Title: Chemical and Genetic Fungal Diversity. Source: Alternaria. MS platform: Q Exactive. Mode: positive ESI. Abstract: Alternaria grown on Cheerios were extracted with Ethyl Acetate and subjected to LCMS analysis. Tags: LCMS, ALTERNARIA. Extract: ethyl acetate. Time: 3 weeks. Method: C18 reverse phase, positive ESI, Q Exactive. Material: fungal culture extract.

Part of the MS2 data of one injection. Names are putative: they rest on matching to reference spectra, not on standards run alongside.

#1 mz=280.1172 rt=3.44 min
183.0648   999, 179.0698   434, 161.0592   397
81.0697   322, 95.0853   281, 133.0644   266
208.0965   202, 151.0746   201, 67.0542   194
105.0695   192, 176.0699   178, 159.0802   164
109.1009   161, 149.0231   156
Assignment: C14H18NO5+; most likely C14H17NO5 as [M+H]+. No structure assigned.
Ranked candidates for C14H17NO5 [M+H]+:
  C=C1C(O)C2(C(=O)N1OC)C(=CCC)C=CC(=O)C2O 43%
  CCC=C1C=CC(=O)C(O)C12C(=O)N(OC)C1(C)OC21 7%
  none of these 50%
Peaks:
  67.0542 C5H7+
  81.0697 C6H9+
  95.0853 C7H11+
  105.0695 C8H9+
  109.1009 C8H13+
  133.0644 C9H9O+
  149.0231 C8H5O3+
  151.0746 C9H11O2+
  159.0802 C11H11O+
  161.0592 C10H9O2+
  176.0699 C10H10NO2+
  179.0698 C10H11O3+
  183.0648 C9H11O4+ (C5H7NO lost)
  208.0965 C11H14NO3+ (C3H4O2 lost)

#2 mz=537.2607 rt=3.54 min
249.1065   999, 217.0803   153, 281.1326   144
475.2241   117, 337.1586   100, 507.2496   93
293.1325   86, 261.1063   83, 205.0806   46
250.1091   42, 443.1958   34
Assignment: Unknown.

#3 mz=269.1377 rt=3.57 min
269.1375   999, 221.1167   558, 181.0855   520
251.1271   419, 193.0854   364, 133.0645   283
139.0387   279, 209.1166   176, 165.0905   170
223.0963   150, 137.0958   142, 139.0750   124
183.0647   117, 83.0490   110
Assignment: Composition C14H21O5+; not identified further. Class: Pyrans.
Peaks:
  83.0490 C5H7O+
  133.0645 C9H9O+
  137.0958 C9H13O+
  139.0387 C7H7O3+
  139.0750 C8H11O2+
  165.0905 C10H13O2+
  181.0855 C10H13O3+ (C4H8O2 lost)
  183.0647 C9H11O4+ (C5H10O lost)
  193.0854 C11H13O3+ (C3H8O2 lost)
  209.1166 C12H17O3+ (C2H4O2 lost)
  221.1167 C13H17O3+ (CH4O2 lost)
  223.0963 C12H15O4+ (C2H6O lost)
  251.1271 C14H19O4+ (H2O lost)
  269.1375 precursor

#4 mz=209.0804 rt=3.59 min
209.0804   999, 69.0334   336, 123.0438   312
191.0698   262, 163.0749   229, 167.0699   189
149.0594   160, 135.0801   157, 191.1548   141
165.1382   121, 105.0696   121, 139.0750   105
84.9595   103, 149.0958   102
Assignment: Formula only (level 4): ion C11H13O4+; adduct uncertain.
Peaks:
  69.0334 C4H5O+
  105.0696 C8H9+
  123.0438 C7H7O2+ (C4H6O2 lost)
  135.0801 C9H11O+ (C2H2O3 lost)
  139.0750 C8H11O2+ (C3H2O2 lost)
  149.0594 C9H9O2+ (C2H4O2 lost)
  163.0749 C10H11O2+ (CH2O2 lost)
  167.0699 C9H11O3+ (C2H2O lost)
  191.0698 C11H11O3+ (H2O lost)
  209.0804 precursor

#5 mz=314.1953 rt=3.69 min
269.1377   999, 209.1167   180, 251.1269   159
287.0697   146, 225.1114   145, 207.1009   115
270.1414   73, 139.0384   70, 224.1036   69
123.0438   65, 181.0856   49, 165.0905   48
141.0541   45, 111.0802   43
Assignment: Composition C16H28NO5+; not identified further.
Peaks:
  111.0802 C7H11O+
  123.0438 C7H7O2+
  139.0384 C7H7O3+
  141.0541 C7H9O3+
  165.0905 C10H13O2+
  181.0856 C10H13O3+
  209.1167 C12H17O3+
  225.1114 C12H17O4+ (C4H11NO lost)
  251.1269 C14H19O4+ (C2H9NO lost)
  269.1377 C14H21O5+ (C2H7N lost)

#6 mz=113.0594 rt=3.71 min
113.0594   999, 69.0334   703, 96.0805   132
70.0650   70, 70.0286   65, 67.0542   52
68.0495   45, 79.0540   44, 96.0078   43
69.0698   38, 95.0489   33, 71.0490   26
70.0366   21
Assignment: Composition C6H9O2+; not identified further.
Ranked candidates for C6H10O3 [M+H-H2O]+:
  (Hydroxyethyl)methacrylate, C=C(C)C(=O)OCCO 39%
  none of these 61%
Peaks:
  67.0542 C5H7+ (CH2O2 lost)
  69.0334 C4H5O+ (C2H4O lost)
  69.0698 C5H9+ (CO2 lost)
  95.0489 C6H7O+ (H2O lost)
  113.0594 precursor

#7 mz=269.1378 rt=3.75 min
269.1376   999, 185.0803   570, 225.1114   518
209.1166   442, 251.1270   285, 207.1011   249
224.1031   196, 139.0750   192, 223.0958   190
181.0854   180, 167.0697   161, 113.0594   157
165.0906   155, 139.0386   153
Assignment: Composition C14H21O5+; not identified further.
Peaks:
  113.0594 C6H9O2+
  139.0386 C7H7O3+
  139.0750 C8H11O2+
  165.0906 C10H13O2+
  167.0697 C9H11O3+
  181.0854 C10H13O3+ (C4H8O2 lost)
  185.0803 C9H13O4+ (C5H8O lost)
  207.1011 C12H15O3+ (C2H6O2 lost)
  209.1166 C12H17O3+ (C2H4O2 lost)
  223.0958 C12H15O4+ (C2H6O lost)
  224.1031 C12H16O4+•
  225.1114 C12H17O4+ (C2H4O lost)
  251.1270 C14H19O4+ (H2O lost)
  269.1376 precursor

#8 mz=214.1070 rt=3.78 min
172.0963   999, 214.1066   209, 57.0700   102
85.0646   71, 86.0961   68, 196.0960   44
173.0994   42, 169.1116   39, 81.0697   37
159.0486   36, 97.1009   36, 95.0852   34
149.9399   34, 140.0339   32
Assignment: Composition C10H16NO4+; not identified further.
Peaks:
  57.0700 C4H9+
  85.0646 C5H9O+
  86.0961 C5H12N+
  172.0963 C8H14NO3+ (C2H2O lost)
  196.0960 C10H14NO3+ (H2O lost)
  214.1066 precursor

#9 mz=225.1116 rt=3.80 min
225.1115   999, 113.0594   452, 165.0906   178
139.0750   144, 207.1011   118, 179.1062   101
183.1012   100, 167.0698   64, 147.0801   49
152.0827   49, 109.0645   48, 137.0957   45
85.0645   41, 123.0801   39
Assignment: Composition C12H17O4+; not identified further.
Peaks:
  85.0645 C5H9O+
  109.0645 C7H9O+
  113.0594 C6H9O2+
  123.0801 C8H11O+
  137.0957 C9H13O+ (C3H4O3 lost)
  139.0750 C8H11O2+ (C4H6O2 lost)
  147.0801 C10H11O+ (C2H6O3 lost)
  152.0827 C9H12O2+•
  165.0906 C10H13O2+ (C2H4O2 lost)
  167.0698 C9H11O3+ (C3H6O lost)
  179.1062 C11H15O2+ (CH2O2 lost)
  183.1012 C10H15O3+ (C2H2O lost)
  207.1011 C12H15O3+ (H2O lost)
  225.1115 precursor

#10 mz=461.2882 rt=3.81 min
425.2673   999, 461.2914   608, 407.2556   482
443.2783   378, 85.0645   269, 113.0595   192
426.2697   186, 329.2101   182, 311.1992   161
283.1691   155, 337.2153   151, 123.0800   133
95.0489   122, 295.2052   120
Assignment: No confident match or formula.

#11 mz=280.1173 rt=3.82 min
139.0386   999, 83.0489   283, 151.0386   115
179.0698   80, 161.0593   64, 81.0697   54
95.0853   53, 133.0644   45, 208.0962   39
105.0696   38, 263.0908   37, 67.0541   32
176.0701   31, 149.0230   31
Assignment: Tentative composition C14H18NO5+.
Peaks:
  81.0697 C6H9+
  83.0489 C5H7O+
  95.0853 C7H11+
  133.0644 C9H9O+
  139.0386 C7H7O3+
  151.0386 C8H7O3+
  161.0593 C10H9O2+
  179.0698 C10H11O3+

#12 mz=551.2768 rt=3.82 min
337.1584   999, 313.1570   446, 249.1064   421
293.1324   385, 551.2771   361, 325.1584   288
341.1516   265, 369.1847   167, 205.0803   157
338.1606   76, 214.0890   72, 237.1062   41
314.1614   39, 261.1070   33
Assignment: Not annotated.

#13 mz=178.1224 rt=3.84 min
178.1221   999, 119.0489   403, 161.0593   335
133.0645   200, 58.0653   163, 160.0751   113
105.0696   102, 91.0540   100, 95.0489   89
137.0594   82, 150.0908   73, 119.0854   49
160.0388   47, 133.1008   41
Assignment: Composition C11H16NO+; not identified further.
Ranked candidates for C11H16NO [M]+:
  (2-formylphenyl)methyl-trimethylazanium, C[N+](C)(C)Cc1ccccc1C=O 25%
  trimethyl(phenacyl)azanium, C[N+](C)(C)CC(=O)c1ccccc1 4%
  (3-formylphenyl)methyl-trimethylazanium, C[N+](C)(C)Cc1cccc(C=O)c1 3%
  none of these 68%
Peaks:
  58.0653 C3H8N+
  91.0540 C7H7+ (C4H9NO lost)
  95.0489 C6H7O+ (C5H9N lost)
  105.0696 C8H9+ (C3H7NO lost)
  119.0489 C8H7O+ (C3H9N lost)
  119.0854 C9H11+ (C2H5NO lost)
  133.0645 C9H9O+ (C2H7N lost)
  133.1008 C10H13+ (CH3NO lost)
  150.0908 C9H12NO+ (C2H4 lost)
  178.1221 precursor

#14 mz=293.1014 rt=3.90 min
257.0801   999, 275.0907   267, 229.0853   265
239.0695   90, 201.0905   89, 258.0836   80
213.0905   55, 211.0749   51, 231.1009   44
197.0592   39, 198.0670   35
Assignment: [M+H]+, C15H16O6, COc1cc(O)c2c(c1)C1=CC(O)C(O)CC1(C)OC2=O, Altenuene [level 2]. Compound class: Benzopyrans.
Peaks:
  197.0592 C13H9O2+ (C2H8O4 lost)
  201.0905 C13H13O2+ (C2H4O4 lost)
  211.0749 C14H11O2+ (CH6O4 lost)
  213.0905 C14H13O2+ (CH4O4 lost)
  229.0853 C14H13O3+ (CH2O2 + H2O lost)
  231.1009 C14H15O3+ (CH2O3 lost)
  239.0695 C15H11O3+ (3 H2O lost)
  257.0801 C15H13O4+ (2 H2O lost)
  275.0907 C15H15O5+ (H2O lost)

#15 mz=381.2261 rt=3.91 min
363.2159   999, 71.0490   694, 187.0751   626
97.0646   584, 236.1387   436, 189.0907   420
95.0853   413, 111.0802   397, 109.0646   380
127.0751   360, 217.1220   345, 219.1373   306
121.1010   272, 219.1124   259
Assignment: Tentative composition C21H33O6+.
Peaks:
  71.0490 C4H7O+
  95.0853 C7H11+
  97.0646 C6H9O+
  109.0646 C7H9O+
  111.0802 C7H11O+
  127.0751 C7H11O2+
  187.0751 C12H11O2+
  189.0907 C12H13O2+
  217.1220 C14H17O2+
  219.1373 C14H19O2+
  363.2159 C21H31O5+ (H2O lost)

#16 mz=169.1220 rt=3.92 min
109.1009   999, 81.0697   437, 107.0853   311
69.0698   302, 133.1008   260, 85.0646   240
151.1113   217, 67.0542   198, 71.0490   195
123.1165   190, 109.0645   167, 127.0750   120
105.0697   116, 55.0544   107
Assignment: C10H17O2+; most likely C10H16O2 as [M+H]+. No structure assigned.
Ranked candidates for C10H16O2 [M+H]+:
  Jasmine lactone, CCC=CCC1CCCC(=O)O1 14%
  UNII-X12NB2ST6R, CCC=CCCC1CCC(=O)O1 4%
  none of these 82%
Peaks:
  55.0544 C4H7+
  67.0542 C5H7+
  69.0698 C5H9+
  71.0490 C4H7O+ (C6H10O lost)
  81.0697 C6H9+ (C4H8O2 lost)
  85.0646 C5H9O+ (C5H8O lost)
  105.0697 C8H9+ (C2H8O2 lost)
  107.0853 C8H11+ (C2H6O2 lost)
  109.0645 C7H9O+ (C3H8O lost)
  109.1009 C8H13+ (C2H4O2 lost)
  123.1165 C9H15+ (CH2O2 lost)
  127.0750 C7H11O2+ (C3H6 lost)
  133.1008 C10H13+ (2 H2O lost)
  151.1113 C10H15O+ (H2O lost)

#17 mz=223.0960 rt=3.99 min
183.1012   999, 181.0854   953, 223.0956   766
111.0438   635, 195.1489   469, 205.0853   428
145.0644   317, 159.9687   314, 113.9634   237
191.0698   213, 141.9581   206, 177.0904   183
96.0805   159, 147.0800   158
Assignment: C12H15O4+; most likely C12H14O4 as [M+H]+. No structure assigned.
Peaks:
  111.0438 C6H7O2+
  145.0644 C10H9O+ (C2H6O3 lost)
  147.0800 C10H11O+ (C2H4O3 lost)
  177.0904 C11H13O2+ (CH2O2 lost)
  181.0854 C10H13O3+ (C2H2O lost)
  191.0698 C11H11O3+ (CH4O lost)
  205.0853 C12H13O3+ (H2O lost)
  223.0956 precursor

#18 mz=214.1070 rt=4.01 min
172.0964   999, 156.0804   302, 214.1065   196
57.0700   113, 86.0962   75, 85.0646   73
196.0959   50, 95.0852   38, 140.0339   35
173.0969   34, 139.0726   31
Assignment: Composition C10H16NO4+; not identified further.
Peaks:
  57.0700 C4H9+
  85.0646 C5H9O+
  86.0962 C5H12N+
  172.0964 C8H14NO3+ (C2H2O lost)
  196.0959 C10H14NO3+ (H2O lost)
  214.1065 precursor

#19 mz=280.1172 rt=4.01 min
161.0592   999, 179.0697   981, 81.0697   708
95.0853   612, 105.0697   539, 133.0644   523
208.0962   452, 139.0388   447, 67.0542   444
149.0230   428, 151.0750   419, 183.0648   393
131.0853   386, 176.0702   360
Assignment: Tentative composition C14H18NO5+.
Ranked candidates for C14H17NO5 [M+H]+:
  C=C1C(O)C2(C(=O)N1OC)C(=CCC)C=CC(=O)C2O 20%
  none of these 80%
Peaks:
  67.0542 C5H7+
  81.0697 C6H9+
  95.0853 C7H11+
  105.0697 C8H9+
  131.0853 C10H11+
  133.0644 C9H9O+
  139.0388 C7H7O3+
  149.0230 C8H5O3+
  151.0750 C9H11O2+
  161.0592 C10H9O2+
  176.0702 C10H10NO2+
  179.0697 C10H11O3+
  183.0648 C9H11O4+ (C5H7NO lost)
  208.0962 C11H14NO3+ (C3H4O2 lost)

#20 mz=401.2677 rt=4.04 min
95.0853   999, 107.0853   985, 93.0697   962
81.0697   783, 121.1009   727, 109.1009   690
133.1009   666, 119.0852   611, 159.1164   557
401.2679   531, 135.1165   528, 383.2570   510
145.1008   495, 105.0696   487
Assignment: Composition C25H37O4+; not identified further.
Peaks:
  81.0697 C6H9+
  93.0697 C7H9+
  95.0853 C7H11+
  105.0696 C8H9+
  107.0853 C8H11+
  109.1009 C8H13+
  119.0852 C9H11+
  133.1009 C10H13+
  135.1165 C10H15+
  145.1008 C11H13+
  159.1164 C12H15+
  383.2570 C25H35O3+ (H2O lost)
  401.2679 precursor
